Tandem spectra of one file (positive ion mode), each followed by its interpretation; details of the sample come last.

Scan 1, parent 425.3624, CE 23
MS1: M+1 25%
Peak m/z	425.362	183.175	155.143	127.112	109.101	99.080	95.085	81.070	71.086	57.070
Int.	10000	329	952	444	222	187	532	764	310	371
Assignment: The ion is C26H49O4+. May be an in-source fragment. It comes off at 724 s.
Annotated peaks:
57.070: C4H9+
71.086: C5H11+
81.070: C6H9+
95.085: C7H11+
99.080: C6H11O+
109.101: C8H13+
127.112: C8H15O+
155.143: C10H19O+
183.175: C12H23O+
425.362: C26H49O4+ (precursor)

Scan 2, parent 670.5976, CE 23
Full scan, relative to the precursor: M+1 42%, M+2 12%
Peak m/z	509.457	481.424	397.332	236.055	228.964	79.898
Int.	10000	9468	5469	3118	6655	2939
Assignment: Best ion formula, uncertain: C40H80NO6+. It comes off at 726 s.
Annotated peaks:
397.332: C24H45O4+
481.424: C30H57O4+ (C10H23NO2 lost)
509.457: C32H61O4+ (C8H19NO2 lost)

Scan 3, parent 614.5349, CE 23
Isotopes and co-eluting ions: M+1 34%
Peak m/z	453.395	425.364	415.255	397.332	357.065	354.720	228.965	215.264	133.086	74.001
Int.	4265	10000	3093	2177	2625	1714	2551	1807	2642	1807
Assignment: Best ion formula, uncertain: C36H72NO6+. It comes off at 727 s.
Annotated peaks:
397.332: C24H45O4+
425.364: C26H49O4+ (C10H23NO2 lost)
453.395: C28H53O4+ (C8H19NO2 lost)

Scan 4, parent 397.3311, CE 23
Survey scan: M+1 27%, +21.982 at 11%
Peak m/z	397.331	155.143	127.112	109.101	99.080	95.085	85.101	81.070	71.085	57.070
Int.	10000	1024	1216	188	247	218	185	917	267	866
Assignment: The ion is C24H45O4+. Likely class: Fatty Acyls. May be an in-source fragment. It comes off at 730 s.
Annotated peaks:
57.070: C4H9+
71.085: C5H11+
81.070: C6H9+
85.101: C6H13+
95.085: C7H11+
99.080: C6H11O+
109.101: C8H13+
127.112: C8H15O+
155.143: C10H19O+
397.331: C24H45O4+ (precursor)

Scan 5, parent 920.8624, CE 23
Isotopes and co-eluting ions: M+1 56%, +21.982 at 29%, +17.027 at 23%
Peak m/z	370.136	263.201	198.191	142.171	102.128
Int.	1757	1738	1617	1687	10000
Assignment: The ion is C58H114NO6+. Likely class: Glycerolipids. It comes off at 731 s.
Annotated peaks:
263.201: C17H27O2+

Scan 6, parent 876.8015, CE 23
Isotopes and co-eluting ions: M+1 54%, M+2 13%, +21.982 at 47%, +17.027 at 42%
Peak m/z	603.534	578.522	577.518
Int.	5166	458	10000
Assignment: triacylglycerol; TG 52:2; C55H102O6; [M+NH4]+. Sum composition; the individual chains are not resolved. It comes off at 733 s.
Annotated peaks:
577.518: C37H69O4+
603.534: C39H71O4+

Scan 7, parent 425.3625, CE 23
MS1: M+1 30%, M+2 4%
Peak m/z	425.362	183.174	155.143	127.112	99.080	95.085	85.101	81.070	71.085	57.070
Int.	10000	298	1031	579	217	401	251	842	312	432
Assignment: The ion is C26H49O4+. May be an in-source fragment. It comes off at 736 s.
Annotated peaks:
57.070: C4H9+
71.085: C5H11+
81.070: C6H9+
85.101: C6H13+
95.085: C7H11+
99.080: C6H11O+
127.112: C8H15O+
155.143: C10H19O+
183.174: C12H23O+
425.362: C26H49O4+ (precursor)

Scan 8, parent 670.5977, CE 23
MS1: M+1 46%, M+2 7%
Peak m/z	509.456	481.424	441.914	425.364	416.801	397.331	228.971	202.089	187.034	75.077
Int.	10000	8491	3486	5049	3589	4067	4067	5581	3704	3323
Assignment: Ion C40H80NO6+, likely [M+NH4]+ of C40H76O6; structure open. Likely class: Glycerolipids. It comes off at 736 s.
Annotated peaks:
397.331: C24H45O4+
425.364: C26H49O4+
481.424: C30H57O4+ (C10H23NO2 lost)
509.456: C32H61O4+ (C8H19NO2 lost)

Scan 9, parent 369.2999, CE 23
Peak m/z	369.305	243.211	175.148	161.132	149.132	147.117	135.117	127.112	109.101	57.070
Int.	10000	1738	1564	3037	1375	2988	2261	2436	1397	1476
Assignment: The ion is C22H41O4+. It comes off at 737 s.
Annotated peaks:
57.070: C4H9+
109.101: C8H13+
127.112: C8H15O+
135.117: C10H15+
147.117: C11H15+
149.132: C11H17+
161.132: C12H17+
175.148: C13H19+ (C9H22O4 lost)

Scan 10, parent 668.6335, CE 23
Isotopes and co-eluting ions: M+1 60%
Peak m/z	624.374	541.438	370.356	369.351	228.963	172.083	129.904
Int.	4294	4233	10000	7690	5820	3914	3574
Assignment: Level 3: CE 18:1 | C45H78O2 | [M+NH4]+. It comes off at 737 s.
Annotated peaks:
369.351: C27H45+

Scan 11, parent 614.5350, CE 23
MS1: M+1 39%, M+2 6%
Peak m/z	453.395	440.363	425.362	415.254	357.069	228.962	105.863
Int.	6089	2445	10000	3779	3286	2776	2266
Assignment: Best ion formula, uncertain: C36H72NO6+. It comes off at 737 s.
Annotated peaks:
425.362: C26H49O4+ (C10H23NO2 lost)
453.395: C28H53O4+ (C8H19NO2 lost)

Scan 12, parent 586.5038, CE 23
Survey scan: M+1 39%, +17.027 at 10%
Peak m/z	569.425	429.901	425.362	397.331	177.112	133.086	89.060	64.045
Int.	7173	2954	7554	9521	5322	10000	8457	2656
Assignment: Best ion formula, uncertain: C34H68NO6+. It comes off at 738 s.
Annotated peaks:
397.331: C24H45O4+ (C10H23NO2 lost)
425.362: C26H49O4+ (C8H19NO2 lost)

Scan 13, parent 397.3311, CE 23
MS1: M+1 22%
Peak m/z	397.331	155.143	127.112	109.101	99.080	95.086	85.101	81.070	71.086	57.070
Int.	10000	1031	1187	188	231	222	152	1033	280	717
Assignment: The ion is C24H45O4+. Likely class: Fatty Acyls. It comes off at 741 s.
Annotated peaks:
57.070: C4H9+
71.086: C5H11+
81.070: C6H9+
85.101: C6H13+
95.086: C7H11+
99.080: C6H11O+
109.101: C8H13+
127.112: C8H15O+
155.143: C10H19O+
397.331: C24H45O4+ (precursor)

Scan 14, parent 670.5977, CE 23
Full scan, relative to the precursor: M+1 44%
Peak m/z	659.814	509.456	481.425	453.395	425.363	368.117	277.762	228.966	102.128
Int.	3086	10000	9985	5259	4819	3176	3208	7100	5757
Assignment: The ion is C40H80NO6+. Likely class: Glycerolipids. It comes off at 747 s.
Annotated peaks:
425.363: C26H49O4+
481.425: C30H57O4+ (C10H23NO2 lost)
509.456: C32H61O4+ (C8H19NO2 lost)

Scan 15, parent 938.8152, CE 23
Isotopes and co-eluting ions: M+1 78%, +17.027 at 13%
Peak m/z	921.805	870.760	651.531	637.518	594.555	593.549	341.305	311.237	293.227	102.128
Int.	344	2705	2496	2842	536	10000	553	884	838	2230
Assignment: The ion is C60H108NO6+. Likely class: Glycerolipids. It comes off at 748 s.
Annotated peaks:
293.227: C22H29+
311.237: C22H31O+
341.305: C21H41O3+
593.549: C38H73O4+
637.518: C42H69O4+

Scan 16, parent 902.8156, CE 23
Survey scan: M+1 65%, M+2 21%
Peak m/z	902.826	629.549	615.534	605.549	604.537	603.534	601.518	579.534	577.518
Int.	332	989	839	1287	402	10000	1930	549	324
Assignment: triacylglycerol; TG 54:3; C57H104O6; [M+NH4]+. It comes off at 749 s.
Annotated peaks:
579.534: C37H71O4+
601.518: C39H69O4+
603.534: C39H71O4+
605.549: C39H73O4+
615.534: C40H71O4+
629.549: C41H73O4+
902.826: C57H108NO6+ (precursor)

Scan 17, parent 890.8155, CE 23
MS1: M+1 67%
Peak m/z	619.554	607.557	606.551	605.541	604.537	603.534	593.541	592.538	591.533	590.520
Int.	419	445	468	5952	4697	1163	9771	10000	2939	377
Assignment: Lipid: TG 53:2 (C56H104O6, [M+NH4]+). It comes off at 750 s.
Annotated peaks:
591.533: C38H71O4+
603.534: C39H71O4+

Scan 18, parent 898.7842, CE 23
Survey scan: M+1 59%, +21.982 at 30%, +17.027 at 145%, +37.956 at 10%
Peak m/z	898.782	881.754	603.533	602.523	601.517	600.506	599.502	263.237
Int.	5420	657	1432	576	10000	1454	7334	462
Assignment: Lipid: TG 54:5 (C57H100O6, [M+NH4]+). It comes off at 751 s.
Annotated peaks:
263.237: C18H31O+
599.502: C39H67O4+
601.517: C39H69O4+
603.533: C39H71O4+
898.782: C57H104NO6+ (precursor)

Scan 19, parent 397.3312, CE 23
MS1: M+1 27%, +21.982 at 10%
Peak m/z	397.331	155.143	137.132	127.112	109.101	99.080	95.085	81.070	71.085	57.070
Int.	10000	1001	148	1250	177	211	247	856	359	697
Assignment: The ion is C24H45O4+. Likely class: Fatty Acyls. It comes off at 752 s.
Annotated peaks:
57.070: C4H9+
71.085: C5H11+
81.070: C6H9+
95.085: C7H11+
99.080: C6H11O+
109.101: C8H13+
127.112: C8H15O+
137.132: C10H17+
155.143: C10H19O+
397.331: C24H45O4+ (precursor)

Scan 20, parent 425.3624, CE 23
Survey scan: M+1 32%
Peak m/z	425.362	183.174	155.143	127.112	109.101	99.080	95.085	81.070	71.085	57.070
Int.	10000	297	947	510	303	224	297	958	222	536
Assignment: The ion is C26H49O4+. It comes off at 754 s.
Annotated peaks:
57.070: C4H9+
71.085: C5H11+
81.070: C6H9+
95.085: C7H11+
99.080: C6H11O+
109.101: C8H13+
127.112: C8H15O+
155.143: C10H19O+
183.174: C12H23O+
425.362: C26H49O4+ (precursor)

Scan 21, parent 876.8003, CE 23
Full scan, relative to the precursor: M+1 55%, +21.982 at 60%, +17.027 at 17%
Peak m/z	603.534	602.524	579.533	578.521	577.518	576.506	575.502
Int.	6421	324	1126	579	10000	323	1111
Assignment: triacylglycerol; TG 52:2; C55H102O6; [M+NH4]+. It comes off at 755 s.
Annotated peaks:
575.502: C37H67O4+
577.518: C37H69O4+
579.533: C37H71O4+
603.534: C39H71O4+

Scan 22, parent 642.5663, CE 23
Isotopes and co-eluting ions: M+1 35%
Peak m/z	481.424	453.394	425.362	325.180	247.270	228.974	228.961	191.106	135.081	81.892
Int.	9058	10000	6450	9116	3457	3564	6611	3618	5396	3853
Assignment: Best ion formula, uncertain: C38H76NO6+. It comes off at 761 s.
Annotated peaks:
135.081: C9H11O+
191.106: C12H15O2+
425.362: C26H49O4+
453.394: C28H53O4+ (C10H23NO2 lost)
481.424: C30H57O4+ (C8H19NO2 lost)

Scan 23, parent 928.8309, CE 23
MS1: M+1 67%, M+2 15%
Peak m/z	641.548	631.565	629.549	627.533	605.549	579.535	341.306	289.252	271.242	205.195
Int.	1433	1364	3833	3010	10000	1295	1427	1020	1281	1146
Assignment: Level 3: TG 56:4 | C59H106O6 | [M+NH4]+. It comes off at 761 s.
Annotated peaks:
205.195: C15H25+
271.242: C20H31+
289.252: C20H33O+
341.306: C21H41O3+
579.535: C37H71O4+
605.549: C39H73O4+
627.533: C41H71O4+
629.549: C41H73O4+
631.565: C41H75O4+

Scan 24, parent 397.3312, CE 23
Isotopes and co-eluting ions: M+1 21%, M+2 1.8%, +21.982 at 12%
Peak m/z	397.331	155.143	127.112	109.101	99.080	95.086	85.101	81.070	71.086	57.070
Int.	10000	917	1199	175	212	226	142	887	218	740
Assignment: The ion is C24H45O4+. Likely class: Fatty Acyls. May be an in-source fragment. It comes off at 764 s.
Annotated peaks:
57.070: C4H9+
71.086: C5H11+
81.070: C6H9+
85.101: C6H13+
95.086: C7H11+
99.080: C6H11O+
109.101: C8H13+
127.112: C8H15O+
155.143: C10H19O+
397.331: C24H45O4+ (precursor)

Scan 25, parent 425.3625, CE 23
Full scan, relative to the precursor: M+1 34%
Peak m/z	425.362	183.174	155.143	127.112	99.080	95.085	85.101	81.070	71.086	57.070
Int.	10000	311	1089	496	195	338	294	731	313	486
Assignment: The ion is C26H49O4+. May be an in-source fragment. It comes off at 765 s.
Annotated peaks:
57.070: C4H9+
71.086: C5H11+
81.070: C6H9+
85.101: C6H13+
95.085: C7H11+
99.080: C6H11O+
127.112: C8H15O+
155.143: C10H19O+
183.174: C12H23O+
425.362: C26H49O4+ (precursor)

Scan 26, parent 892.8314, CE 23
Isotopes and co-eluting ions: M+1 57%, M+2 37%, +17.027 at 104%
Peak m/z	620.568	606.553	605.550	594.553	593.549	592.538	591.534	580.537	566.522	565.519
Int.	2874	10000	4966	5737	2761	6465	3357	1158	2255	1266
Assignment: triacylglycerol; TG 53:1; C56H106O6; [M+NH4]+. It comes off at 767 s.
Annotated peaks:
565.519: C36H69O4+
591.534: C38H71O4+
593.549: C38H73O4+
605.550: C39H73O4+

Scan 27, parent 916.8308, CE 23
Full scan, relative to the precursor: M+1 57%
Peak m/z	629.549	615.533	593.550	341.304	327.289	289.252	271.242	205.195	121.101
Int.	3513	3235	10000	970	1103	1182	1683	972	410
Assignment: Level 3: TG 55:3 | C58H106O6 | [M+NH4]+. It comes off at 770 s.
Annotated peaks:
121.101: C9H13+
205.195: C15H25+
271.242: C20H31+
289.252: C20H33O+
327.289: C20H39O3+
341.304: C21H41O3+
593.550: C38H73O4+
615.533: C40H71O4+
629.549: C41H73O4+

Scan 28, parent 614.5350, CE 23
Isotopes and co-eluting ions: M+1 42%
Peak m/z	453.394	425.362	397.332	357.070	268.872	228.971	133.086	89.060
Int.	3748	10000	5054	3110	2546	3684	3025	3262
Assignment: Best ion formula, uncertain: C36H72NO6+. It comes off at 770 s.
Annotated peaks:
397.332: C24H45O4+
425.362: C26H49O4+ (C10H23NO2 lost)
453.394: C28H53O4+ (C8H19NO2 lost)

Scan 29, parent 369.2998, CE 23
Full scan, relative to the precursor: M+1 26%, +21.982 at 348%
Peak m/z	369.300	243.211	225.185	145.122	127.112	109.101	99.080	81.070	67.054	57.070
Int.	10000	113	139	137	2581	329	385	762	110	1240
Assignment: The ion is C22H41O4+. Likely class: Fatty Acyls. May be an in-source fragment. It comes off at 773 s.
Annotated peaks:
57.070: C4H9+
67.054: C5H7+
81.070: C6H9+
99.080: C6H11O+
109.101: C8H13+
127.112: C8H15O+
145.122: C8H17O2+
225.185: C14H25O2+ (C8H16O2 lost)
369.300: C22H41O4+ (precursor)

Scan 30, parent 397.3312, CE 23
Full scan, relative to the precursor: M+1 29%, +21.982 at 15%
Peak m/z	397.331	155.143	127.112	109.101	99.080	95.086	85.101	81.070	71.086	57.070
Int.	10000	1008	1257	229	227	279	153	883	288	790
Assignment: The ion is C24H45O4+. Likely class: Fatty Acyls. May be an in-source fragment. It comes off at 774 s.
Annotated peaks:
57.070: C4H9+
71.086: C5H11+
81.070: C6H9+
85.101: C6H13+
95.086: C7H11+
99.080: C6H11O+
109.101: C8H13+
127.112: C8H15O+
155.143: C10H19O+
397.331: C24H45O4+ (precursor)

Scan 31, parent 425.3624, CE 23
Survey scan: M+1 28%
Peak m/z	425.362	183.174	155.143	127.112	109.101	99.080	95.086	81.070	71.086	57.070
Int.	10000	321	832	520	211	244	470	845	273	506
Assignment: The ion is C26H49O4+. May be an in-source fragment. It comes off at 777 s.
Annotated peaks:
57.070: C4H9+
71.086: C5H11+
81.070: C6H9+
95.086: C7H11+
99.080: C6H11O+
109.101: C8H13+
127.112: C8H15O+
155.143: C10H19O+
183.174: C12H23O+
425.362: C26H49O4+ (precursor)

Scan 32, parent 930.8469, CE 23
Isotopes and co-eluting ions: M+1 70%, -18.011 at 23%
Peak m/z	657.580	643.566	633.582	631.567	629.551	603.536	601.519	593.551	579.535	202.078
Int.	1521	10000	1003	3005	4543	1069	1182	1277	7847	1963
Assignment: [M+NH4]+ of TG 56:3, C59H108O6 (rule-based lipid annotation). Only the total of carbons and double bonds is known. It comes off at 777 s.
Annotated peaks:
202.078: C16H10+•
579.535: C37H71O4+
593.551: C38H73O4+
601.519: C39H69O4+
603.536: C39H71O4+
629.551: C41H73O4+
631.567: C41H75O4+
633.582: C41H77O4+
643.566: C42H75O4+
657.580: C43H77O4+

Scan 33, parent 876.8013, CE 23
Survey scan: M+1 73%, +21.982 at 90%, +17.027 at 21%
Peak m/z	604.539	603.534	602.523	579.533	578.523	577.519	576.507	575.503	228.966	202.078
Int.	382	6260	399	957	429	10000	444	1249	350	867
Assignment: Lipid: TG 52:2 (C55H102O6, [M+NH4]+). It comes off at 779 s.
Annotated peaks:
575.503: C37H67O4+
577.519: C37H69O4+
579.533: C37H71O4+
603.534: C39H71O4+

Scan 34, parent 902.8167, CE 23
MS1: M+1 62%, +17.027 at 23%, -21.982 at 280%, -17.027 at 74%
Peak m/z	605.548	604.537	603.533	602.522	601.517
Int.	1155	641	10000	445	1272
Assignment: Best ion formula, uncertain: C57H108NO6+. It comes off at 782 s.
Annotated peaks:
601.517: C39H69O4+
603.533: C39H71O4+

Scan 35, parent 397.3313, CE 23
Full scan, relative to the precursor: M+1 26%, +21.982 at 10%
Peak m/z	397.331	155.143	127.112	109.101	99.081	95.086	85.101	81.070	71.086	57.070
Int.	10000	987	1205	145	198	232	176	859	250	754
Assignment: The ion is C24H45O4+. Likely class: Fatty Acyls. May be an in-source fragment. It comes off at 785 s.
Annotated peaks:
57.070: C4H9+
71.086: C5H11+
81.070: C6H9+
85.101: C6H13+
95.086: C7H11+
99.081: C6H11O+
109.101: C8H13+
127.112: C8H15O+
155.143: C10H19O+
397.331: C24H45O4+ (precursor)

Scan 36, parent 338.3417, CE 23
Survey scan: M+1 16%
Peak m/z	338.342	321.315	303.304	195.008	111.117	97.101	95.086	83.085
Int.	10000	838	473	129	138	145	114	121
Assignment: The ion is C22H44NO+. It comes off at 787 s.
Annotated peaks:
83.085: C6H11+
95.086: C7H11+
97.101: C7H13+
111.117: C8H15+
303.304: C22H39+ (H2O + NH3 lost)
321.315: C22H41O+ (NH3 lost)
338.342: C22H44NO+ (precursor)

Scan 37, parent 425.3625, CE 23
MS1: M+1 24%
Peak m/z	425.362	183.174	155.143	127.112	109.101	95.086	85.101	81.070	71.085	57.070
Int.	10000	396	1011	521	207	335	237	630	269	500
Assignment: The ion is C26H49O4+. May be an in-source fragment. It comes off at 787 s.
Annotated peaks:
57.070: C4H9+
71.085: C5H11+
81.070: C6H9+
85.101: C6H13+
95.086: C7H11+
109.101: C8H13+
127.112: C8H15O+
155.143: C10H19O+
183.174: C12H23O+
425.362: C26H49O4+ (precursor)

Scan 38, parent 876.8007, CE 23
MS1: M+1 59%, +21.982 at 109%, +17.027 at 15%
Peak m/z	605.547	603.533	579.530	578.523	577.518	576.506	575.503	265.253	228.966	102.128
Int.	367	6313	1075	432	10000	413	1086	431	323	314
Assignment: Level 3: TG 52:2 | C55H102O6 | [M+NH4]+. It comes off at 791 s.
Annotated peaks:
265.253: C18H33O+
575.503: C37H67O4+
577.518: C37H69O4+
603.533: C39H71O4+

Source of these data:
Species: Homo sapiens
Instrument: Thermo Orbitrap Exploris 240
Treatment: HCMV infection (TB40/E-GFP)
Time: 24 hours post infection
Material: cultured fibroblast cells
Strain: HFF-hTERT fibroblasts
This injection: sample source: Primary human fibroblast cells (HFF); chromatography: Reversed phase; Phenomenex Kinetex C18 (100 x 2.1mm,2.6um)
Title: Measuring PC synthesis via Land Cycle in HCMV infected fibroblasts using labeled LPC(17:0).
